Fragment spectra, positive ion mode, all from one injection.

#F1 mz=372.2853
[91.0574:67]
[114.0913:496] (C6H12NO+)
[129.0909:77] (C7H13O2+)
[146.1173:151] (C7H16NO2+)
[227.1759:113] (C12H23N2O2+ (loss of C7H15NO2))
[242.1750:437] (C13H24NO3+ (loss of C6H14N2O))
[259.2015:276] (C13H27N2O3+ (loss of C6H11NO))
[286.0100:51]
[355.2588:163] (C19H35N2O4+ (loss of NH3))
[372.2861:999] (C19H38N3O4+ (precursor))
Annotation?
Ion C19H38N3O4+, likely [M+H]+ of C19H37N3O4; structure open. Class: Fatty Acyls. It comes off at 384 s.
Ranked candidates for C19H37N3O4 [M+H]+: COC(=O)CCCCCNC(=O)CCCCCNC(=O)CCCCCN (in silico): 17%; other: 83%

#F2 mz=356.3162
[83.0857:253] (C6H11+)
[95.0855:488] (C7H11+)
[97.1012:283] (C7H13+)
[109.1012:712] (C8H13+)
[127.1117:657] (C8H15O+)
[175.1481:535] (C13H19+ (loss of C8H23NO3))
[177.1635:237] (C13H21+ (loss of C8H21NO3))
[193.1586:307] (C13H21O+ (loss of C8H21NO2))
[212.2010:999] (C13H26NO+ (loss of C8H16O2))
[228.1960:823] (C13H26NO2+ (loss of C8H16O))
Which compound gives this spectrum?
Composition C21H42NO3+; not identified further. It comes off at 387 s.

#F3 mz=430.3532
[95.0856:115] (C7H11+)
[97.0648:169] (C6H9O+)
[99.1168:104] (C7H15+)
[111.1168:999] (C8H15+)
[141.0909:103] (C8H13O2+)
[155.1430:255] (C10H19O+)
[181.1586:225] (C12H21O+)
[197.1535:888] (C12H21O2+)
[215.1643:416] (C12H23O3+)
[325.2738:264] (C20H37O3+ (loss of C4H11NO2))
What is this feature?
Best ion formula, uncertain: C24H48NO5+. It comes off at 389 s.

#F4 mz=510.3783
[85.0285:709] (C4H5O2+)
[111.1168:619] (C8H15+)
[154.1228:89] (C9H16NO+)
[175.1115:161] (C12H15O+)
[199.1704:90]
[203.1066:94] (C13H15O2+)
[221.1172:999] (C13H17O3+)
[277.1798:264] (C17H25O3+)
[295.1902:669] (C17H27O4+)
[405.3011:95] (C25H41O4+ (loss of C4H11NO2))
What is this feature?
Composition C29H52NO6+; not identified further. It comes off at 392 s.

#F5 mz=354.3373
[81.0699:702] (C6H9+)
[83.0856:731] (C6H11+)
[85.1012:257] (C6H13+)
[95.0854:856] (C7H11+)
[97.1011:999] (C7H13+)
[109.1013:430] (C8H13+)
[111.1168:579] (C8H15+)
[123.1168:239] (C9H15+)
[319.2992:451] (C22H39O+ (loss of H2O + NH3))
[354.3414:288]
What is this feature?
Composition C22H44NO2+; not identified further. It comes off at 392 s.

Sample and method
Source given for the study: environmental samples
Instrument: Q Exactive
Run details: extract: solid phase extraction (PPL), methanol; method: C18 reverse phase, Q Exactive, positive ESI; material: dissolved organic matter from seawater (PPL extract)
Title: Lab ETNP 2017 and 2018
